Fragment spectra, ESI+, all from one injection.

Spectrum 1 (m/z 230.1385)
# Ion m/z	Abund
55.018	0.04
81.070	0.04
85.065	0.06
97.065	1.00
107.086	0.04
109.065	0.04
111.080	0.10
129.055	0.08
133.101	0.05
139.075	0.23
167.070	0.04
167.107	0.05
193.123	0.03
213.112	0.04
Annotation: Composition C11H20NO4+; not identified further. tR 1.1 min.
Peaks: 55.018 C3H3O+; 85.065 C5H9O+; 97.065 C6H9O+; 111.080 C7H11O+; 129.055 C6H9O3+; 133.101 C10H13+ (loss of CH7NO4); 139.075 C8H11O2+ (loss of C3H9NO2); 167.070 C9H11O3+ (loss of C2H9NO); 167.107 C10H15O2+ (loss of CH5NO2)

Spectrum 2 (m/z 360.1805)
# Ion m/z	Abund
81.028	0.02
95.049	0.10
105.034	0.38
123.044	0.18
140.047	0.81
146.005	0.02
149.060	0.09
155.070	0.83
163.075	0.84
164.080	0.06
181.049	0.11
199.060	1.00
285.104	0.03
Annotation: Ion formula probably C20H26NO5+. tR 1.1 min.
Peaks: 95.049 C6H7O+; 105.034 C7H5O+; 123.044 C7H7O2+; 140.047 C7H8O3+•; 149.060 C9H9O2+; 155.070 C8H11O3+; 163.075 C10H11O2+; 181.049 C9H9O4+; 199.060 C9H11O5+

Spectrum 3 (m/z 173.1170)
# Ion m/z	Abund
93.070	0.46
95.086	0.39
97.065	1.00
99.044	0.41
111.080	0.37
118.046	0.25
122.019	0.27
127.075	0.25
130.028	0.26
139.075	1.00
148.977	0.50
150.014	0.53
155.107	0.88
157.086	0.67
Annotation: Composition C9H17O3+; not identified further. tR 1.2 min.
Peaks: 93.070 C7H9+ (loss of C2H8O3); 95.086 C7H11+ (loss of C2H6O3); 97.065 C6H9O+ (loss of C3H8O2); 99.044 C5H7O2+ (loss of C4H10O); 111.080 C7H11O+ (loss of C2H6O2); 127.075 C7H11O2+ (loss of C2H6O); 139.075 C8H11O2+ (loss of CH6O); 155.107 C9H15O2+ (loss of H2O); 157.086 C8H13O3+ (loss of CH4)

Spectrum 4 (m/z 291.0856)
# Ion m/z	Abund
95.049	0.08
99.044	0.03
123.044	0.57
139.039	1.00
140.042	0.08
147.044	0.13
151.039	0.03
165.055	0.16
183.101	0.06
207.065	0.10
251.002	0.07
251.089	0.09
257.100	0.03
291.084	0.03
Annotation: [M+H]+ of C15H14O6. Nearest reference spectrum epicatechin, Oc1cc(O)c2c(c1)OC(c1ccc(O)c(O)c1)C(O)C2; the fit is partial, so an isomer is as likely. The isomer 3`,4,4`,5,7-Pentahydroxyflavan (Oc1cc(O)c2c(c1)OC(c1ccc(O)c(O)c1)CC2O) fits about as well. (Phenylpropanoids and polyketides / Flavonoids). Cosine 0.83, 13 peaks. tR 1.0 min.
Peaks: 95.049 C6H7O+; 123.044 C7H7O2+; 139.039 C7H7O3+; 147.044 C9H7O2+; 151.039 C8H7O3+; 165.055 C9H9O3+; 207.065 C11H11O4+ (loss of C4H4O2); 291.084 C15H15O6+ precursor

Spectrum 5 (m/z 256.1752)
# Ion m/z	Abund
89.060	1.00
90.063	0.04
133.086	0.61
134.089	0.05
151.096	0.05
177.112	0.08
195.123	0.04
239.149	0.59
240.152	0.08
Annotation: C10H22O6, seen as [M+NH4]+; assigned to pentaethylene glycol, OCCOCCOCCOCCOCCO. Class: Organooxygen compounds. tR 1.1 min.
Ranked candidates for C10H22O6 [M+NH4]+: pentaethylene glycol, OCCOCCOCCOCCOCCO, p=0.91; other, p=0.09
Peaks: 89.060 C4H9O2+ (piece *CCOCCO); 133.086 C6H13O3+ (piece *CCOCCOCCO); 151.096 C6H15O4+ (piece *OCCOCCOCCO); 177.112 C8H17O4+ (piece *CCOCCOCCOCCO); 195.123 C8H19O5+ (piece *OCCOCCOCCOCCO); 239.149 C10H23O6+ (loss of NH3)

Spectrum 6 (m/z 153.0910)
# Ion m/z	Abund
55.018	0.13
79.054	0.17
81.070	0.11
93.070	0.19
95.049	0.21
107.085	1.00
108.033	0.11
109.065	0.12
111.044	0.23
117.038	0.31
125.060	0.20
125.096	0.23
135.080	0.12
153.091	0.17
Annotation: Composition C9H13O2+; not identified further. tR 1.3 min.
Peaks: 55.018 C3H3O+ (loss of C6H10O); 79.054 C6H7+ (loss of C3H6O2); 81.070 C6H9+ (loss of C3H4O2); 93.070 C7H9+ (loss of C2H4O2); 95.049 C6H7O+ (loss of C3H6O); 107.085 C8H11+ (loss of CH2O2); 109.065 C7H9O+ (loss of C2H4O); 111.044 C6H7O2+ (loss of C3H6); 125.060 C7H9O2+ (loss of C2H4); 125.096 C8H13O+ (loss of CO); 135.080 C9H11O+ (loss of H2O); 153.091 C9H13O2+ precursor

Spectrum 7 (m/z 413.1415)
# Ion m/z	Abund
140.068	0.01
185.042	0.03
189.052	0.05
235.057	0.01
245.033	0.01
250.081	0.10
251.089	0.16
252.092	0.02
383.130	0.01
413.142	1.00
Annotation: C17H26NaO10+; most likely C17H26O10 as [M+Na]+. No structure assigned. tR 1.0 min.
Ranked candidates for C17H26O10 [M+Na]+: COc1cc(CC(O)CO)cc(OC)c1OC1OC(CO)C(O)C(O)C1O, p=0.48; other, p=0.52
Peaks: 185.042 C6H10NaO5+; 189.052 C9H10NaO3+; 235.057 C10H12NaO5+; 250.081 C11H15NaO5+•; 251.089 C11H16NaO5+; 383.130 C16H24NaO9+ (loss of CH2O); 413.142 C17H26NaO10+ precursor

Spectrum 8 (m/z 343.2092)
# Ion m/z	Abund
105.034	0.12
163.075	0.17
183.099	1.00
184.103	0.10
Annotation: Composition C16H32NaO6+; not identified further. tR 1.0 min.
Peaks: 105.034 C7H5O+; 163.075 C10H11O2+; 183.099 C8H16NaO3+

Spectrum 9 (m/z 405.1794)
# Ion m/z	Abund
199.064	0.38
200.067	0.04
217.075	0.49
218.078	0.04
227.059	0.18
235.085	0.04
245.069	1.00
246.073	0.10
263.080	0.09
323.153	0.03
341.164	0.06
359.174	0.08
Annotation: Unknown. tR 1.0 min.

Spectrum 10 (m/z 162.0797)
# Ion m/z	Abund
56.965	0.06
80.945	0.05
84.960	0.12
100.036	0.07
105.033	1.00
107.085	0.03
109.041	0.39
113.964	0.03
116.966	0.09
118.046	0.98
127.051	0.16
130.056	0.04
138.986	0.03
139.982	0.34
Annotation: No confident match or formula. tR 1.0 min.

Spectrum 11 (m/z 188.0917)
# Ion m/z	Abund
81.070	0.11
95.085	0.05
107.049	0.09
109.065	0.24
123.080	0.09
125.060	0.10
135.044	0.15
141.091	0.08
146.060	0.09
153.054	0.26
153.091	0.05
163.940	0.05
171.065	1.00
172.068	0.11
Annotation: C8H14NO4+; most likely C8H10O4 as [M+NH4]+. No structure assigned. tR 1.1 min.
Peaks: 81.070 C6H9+; 95.085 C7H11+ (loss of CH3NO4); 107.049 C7H7O+ (loss of CH7NO3); 109.065 C7H9O+ (loss of CH5NO3); 125.060 C7H9O2+ (loss of CH5NO2); 135.044 C8H7O2+ (loss of 2 H2O + NH3); 153.054 C8H9O3+ (loss of H2O + NH3); 171.065 C8H11O4+ (loss of NH3)

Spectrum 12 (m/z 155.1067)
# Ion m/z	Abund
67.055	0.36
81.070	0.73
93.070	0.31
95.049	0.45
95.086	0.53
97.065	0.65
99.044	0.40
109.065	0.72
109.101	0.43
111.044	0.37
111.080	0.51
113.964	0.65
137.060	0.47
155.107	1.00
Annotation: C9H15O2+; most likely C9H14O2 as [M+H]+. No structure assigned. tR 1.1 min.
Ranked candidates for C9H14O2 [M+H]+: 4-methyloct-3-ene-2,7-dione, CC(=O)C=C(C)CCC(C)=O, p=0.06; 3-methyloct-3-ene-2,7-dione, CC(=O)CCC=C(C)C(C)=O, p=0.06; other, p=0.88
Peaks: 67.055 C5H7+ (loss of C4H8O2); 81.070 C6H9+ (loss of C3H6O2); 93.070 C7H9+ (loss of C2H6O2); 95.049 C6H7O+ (loss of C3H8O); 95.086 C7H11+ (loss of C2H4O2); 97.065 C6H9O+ (loss of C3H6O); 99.044 C5H7O2+ (loss of C4H8); 109.065 C7H9O+ (loss of C2H6O); 109.101 C8H13+ (loss of CH2O2); 111.044 C6H7O2+ (loss of C3H8); 111.080 C7H11O+ (loss of C2H4O); 155.107 C9H15O2+ precursor

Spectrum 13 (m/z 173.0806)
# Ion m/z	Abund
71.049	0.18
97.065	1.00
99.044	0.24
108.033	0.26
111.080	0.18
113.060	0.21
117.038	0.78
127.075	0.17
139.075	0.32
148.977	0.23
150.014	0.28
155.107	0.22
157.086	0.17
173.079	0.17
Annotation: Composition C8H13O4+; not identified further. tR 1.3 min.
Peaks: 71.049 C4H7O+; 97.065 C6H9O+ (loss of C2H4O3); 99.044 C5H7O2+ (loss of C3H6O2); 111.080 C7H11O+ (loss of CH2O3); 113.060 C6H9O2+ (loss of C2H4O2); 127.075 C7H11O2+ (loss of CH2O2); 173.079 C8H13O4+ precursor

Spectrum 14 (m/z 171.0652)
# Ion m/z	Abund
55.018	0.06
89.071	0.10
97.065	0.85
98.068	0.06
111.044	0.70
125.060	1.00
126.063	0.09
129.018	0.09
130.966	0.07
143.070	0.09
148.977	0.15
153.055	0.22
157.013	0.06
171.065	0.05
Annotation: Composition C8H11O4+; not identified further. tR 1.0 min.
Peaks: 55.018 C3H3O+; 97.065 C6H9O+ (loss of C2H2O3); 111.044 C6H7O2+ (loss of C2H4O2); 125.060 C7H9O2+ (loss of CH2O2); 129.018 C5H5O4+ (loss of C3H6); 143.070 C7H11O3+ (loss of CO); 153.055 C8H9O3+ (loss of H2O); 171.065 C8H11O4+ precursor

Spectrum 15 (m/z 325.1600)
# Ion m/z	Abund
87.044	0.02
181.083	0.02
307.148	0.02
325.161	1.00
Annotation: C15H26NaO6+; most likely C15H26O6 as [M+Na]+. No structure assigned. tR 1.3 min.
Peaks: 87.044 C4H7O2+; 181.083 C8H14NaO3+; 325.161 C15H26NaO6+ precursor

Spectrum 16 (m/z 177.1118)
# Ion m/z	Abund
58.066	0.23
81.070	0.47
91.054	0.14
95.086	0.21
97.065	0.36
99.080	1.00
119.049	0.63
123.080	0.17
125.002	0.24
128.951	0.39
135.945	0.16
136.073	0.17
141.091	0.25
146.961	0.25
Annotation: C8H17O4+; most likely C8H16O4 as [M+H]+. No structure assigned. tR 1.1 min.
Peaks: 81.070 C6H9+ (loss of C2H8O4); 91.054 C7H7+ (loss of CH10O4); 95.086 C7H11+ (loss of CH6O4); 97.065 C6H9O+ (loss of C2H8O3); 99.080 C6H11O+ (loss of C2H6O3); 123.080 C8H11O+ (loss of 3 H2O); 141.091 C8H13O2+ (loss of 2 H2O)

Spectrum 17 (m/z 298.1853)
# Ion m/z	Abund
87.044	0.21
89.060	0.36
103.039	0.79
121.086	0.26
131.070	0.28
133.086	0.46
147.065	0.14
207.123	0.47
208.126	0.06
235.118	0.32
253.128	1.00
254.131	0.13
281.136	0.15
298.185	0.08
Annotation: C12H28NO7+; most likely C12H24O7 as [M+NH4]+. No structure assigned. Class: Carboxylic acids and derivatives. tR 1.2 min.
Ranked candidates for C12H24O7 [M+NH4]+: CCOC(=O)COCCOCCOCCOCCO, p=0.48; other, p=0.52
Peaks: 87.044 C4H7O2+; 89.060 C4H9O2+; 103.039 C4H7O3+; 121.086 C5H13O3+; 131.070 C6H11O3+; 133.086 C6H13O3+; 147.065 C6H11O4+; 207.123 C9H19O5+ (loss of C3H9NO2); 235.118 C10H19O6+ (loss of C2H9NO); 253.128 C10H21O7+ (loss of C2H7N); 298.185 C12H28NO7+ precursor

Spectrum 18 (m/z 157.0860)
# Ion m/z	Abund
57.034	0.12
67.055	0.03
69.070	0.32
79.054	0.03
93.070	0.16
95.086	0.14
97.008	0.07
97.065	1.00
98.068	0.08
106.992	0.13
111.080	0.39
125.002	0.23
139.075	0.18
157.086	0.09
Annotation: Composition C8H13O3+; not identified further. tR 1.3 min.
Peaks: 57.034 C3H5O+; 69.070 C5H9+ (loss of C3H4O3); 93.070 C7H9+ (loss of CH2O2 + H2O); 95.086 C7H11+ (loss of CH2O3); 97.065 C6H9O+ (loss of C2H4O2); 111.080 C7H11O+ (loss of CH2O2); 139.075 C8H11O2+ (loss of H2O); 157.086 C8H13O3+ precursor

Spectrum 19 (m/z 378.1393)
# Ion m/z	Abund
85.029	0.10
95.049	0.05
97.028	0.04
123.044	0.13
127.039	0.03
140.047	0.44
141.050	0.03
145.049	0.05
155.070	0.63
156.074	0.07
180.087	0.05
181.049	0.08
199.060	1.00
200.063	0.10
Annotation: Glucosyringic acid, COc1cc(C(=O)O)cc(OC)c1OC1OC(CO)C(O)C(O)C1O or a close isomer (C15H20O10, [M+NH4]+). Class: Tannins. tR 1.1 min.
Ranked candidates for C15H20O10 [M+NH4]+: Glucosyringic acid, COc1cc(C(=O)O)cc(OC)c1OC1OC(CO)C(O)C(O)C1O, p=0.40; Benzoic acid + 1O, 2MeO, O-Hex, COc1cc(C(=O)OC2OC(CO)C(O)C(O)C2O)cc(OC)c1O, p=0.12; other, p=0.48
Peaks: 85.029 C4H5O2+; 95.049 C6H7O+; 123.044 C7H7O2+; 140.047 C7H8O3+•; 145.049 C6H9O4+; 155.070 C8H11O3+; 180.087 C6H14NO5+; 181.049 C9H9O4+; 199.060 C9H11O5+

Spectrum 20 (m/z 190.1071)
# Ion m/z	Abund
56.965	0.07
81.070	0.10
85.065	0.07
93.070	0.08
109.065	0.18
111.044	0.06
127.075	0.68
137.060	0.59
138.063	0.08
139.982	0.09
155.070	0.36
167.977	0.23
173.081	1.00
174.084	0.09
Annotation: Composition C8H16NO4+; not identified further. tR 1.2 min.
Peaks: 81.070 C6H9+; 85.065 C5H9O+; 93.070 C7H9+ (loss of CH7NO4); 109.065 C7H9O+ (loss of CH7NO3); 111.044 C6H7O2+ (loss of C2H9NO2); 127.075 C7H11O2+ (loss of CH5NO2); 137.060 C8H9O2+ (loss of 2 H2O + NH3); 155.070 C8H11O3+ (loss of H2O + NH3); 173.081 C8H13O4+ (loss of NH3)

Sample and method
Organism or sample type: Homo sapiens
Instrument: Q Exactive
Study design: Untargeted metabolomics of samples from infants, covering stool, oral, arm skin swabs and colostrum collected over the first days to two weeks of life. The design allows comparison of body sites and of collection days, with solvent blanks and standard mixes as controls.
Run details: time: day 3; extract: ethanol-water (9:1); method: C18 reverse phase, positive ESI, Q Exactive; material: arm skin swab
